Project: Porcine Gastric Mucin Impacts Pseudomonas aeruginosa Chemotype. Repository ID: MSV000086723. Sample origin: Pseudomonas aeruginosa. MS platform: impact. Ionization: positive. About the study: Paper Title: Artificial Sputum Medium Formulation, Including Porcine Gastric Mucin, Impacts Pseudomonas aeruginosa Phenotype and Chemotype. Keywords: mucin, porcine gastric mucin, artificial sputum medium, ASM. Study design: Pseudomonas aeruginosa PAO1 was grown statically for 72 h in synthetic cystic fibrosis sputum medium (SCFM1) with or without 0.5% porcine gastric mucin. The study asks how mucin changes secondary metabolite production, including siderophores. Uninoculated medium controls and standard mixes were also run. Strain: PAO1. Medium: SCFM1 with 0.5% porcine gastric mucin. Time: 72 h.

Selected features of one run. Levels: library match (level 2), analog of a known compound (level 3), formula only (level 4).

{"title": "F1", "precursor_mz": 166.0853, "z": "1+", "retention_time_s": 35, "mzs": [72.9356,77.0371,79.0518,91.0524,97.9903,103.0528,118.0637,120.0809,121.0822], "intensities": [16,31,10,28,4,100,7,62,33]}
[M+H]+, C9H11NO2, NC(Cc1ccccc1)C(=O)O, Phenylalanine [level 2].
Fragment ions: 120.0809 C8H10N+ phenylalanine immonium; 118.0637 C8H8N+ (loss of CH4O2); 103.0528 C8H7+ (loss of CH5NO2)

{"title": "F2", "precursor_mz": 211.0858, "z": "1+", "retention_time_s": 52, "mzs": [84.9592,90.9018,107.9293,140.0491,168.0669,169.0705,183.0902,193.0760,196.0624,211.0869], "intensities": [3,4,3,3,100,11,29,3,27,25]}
Level 2: Pyocyanin | C13H10N2O | [M+H]+ | c1ccc(=O)c2nc3ccccc3n(C)c1-2.
Fragment ions: 211.0869 precursor; 196.0624 C12H8N2O+•; 193.0760 C13H9N2+ (loss of H2O); 183.0902 C12H11N2+ (loss of CO); 168.0669 C11H8N2+•; 140.0491 C10H6N+ (loss of C3H5NO)

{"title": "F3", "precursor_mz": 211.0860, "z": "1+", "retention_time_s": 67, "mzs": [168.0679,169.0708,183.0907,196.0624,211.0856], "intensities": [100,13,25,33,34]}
[M+H]+ of Pyocyanin (C13H10N2O); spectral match. Cn1c2cccc(=O)c-2nc2ccccc21 Alternative with the same formula: 2-Methoxyphenazine (COc1ccc2nc3ccccc3nc2c1).
Fragment ions: 211.0856 precursor; 196.0624 C12H8N2O+•; 183.0907 C12H11N2+ (loss of CO); 168.0679 C11H8N2+•

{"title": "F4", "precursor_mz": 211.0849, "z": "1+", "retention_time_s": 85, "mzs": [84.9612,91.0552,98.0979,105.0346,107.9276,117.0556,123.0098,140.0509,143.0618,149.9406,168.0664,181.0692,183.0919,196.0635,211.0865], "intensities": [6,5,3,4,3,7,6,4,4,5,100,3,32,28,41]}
Likely formula C13H10N2O ([M+H]+, ion C13H11N2O+).
Chance of each structure: Pyocyanin, C[n+]1c2ccccc2nc2c([O-])cccc21 as [M+H]+: 0.12; 1-Methoxyphenazine, COc1cccc2nc3ccccc3nc12 as [M+H]+: 0.04; C[n+]1c2ccccc2nc2cc(O)ccc21 as [M]+: 0.03; other: 0.81
Fragment ions: 211.0865 precursor; 196.0635 C12H8N2O+•; 183.0919 C12H11N2+ (loss of CO); 168.0664 C11H8N2+•

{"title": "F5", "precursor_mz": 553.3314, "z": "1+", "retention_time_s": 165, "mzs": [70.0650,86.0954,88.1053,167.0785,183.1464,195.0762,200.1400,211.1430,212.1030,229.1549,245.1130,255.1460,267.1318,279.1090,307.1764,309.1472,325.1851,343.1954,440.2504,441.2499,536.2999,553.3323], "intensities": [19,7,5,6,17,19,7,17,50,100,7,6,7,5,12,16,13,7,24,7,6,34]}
Likely formula C26H44N6O7 ([M+H]+, ion C26H45N6O7+).
Fragment ions: 553.3323 precursor; 441.2499 C24H33N4O4+ (loss of C2H12N2O3); 343.1954 C15H27N4O5+; 325.1851 C15H25N4O4+; 267.1318 C13H19N2O4+; 229.1549 C11H21N2O3+; 211.1430 C11H19N2O2+; 195.0762 C9H11N2O3+; 86.0954 C5H12N+; 70.0650 C4H8N+
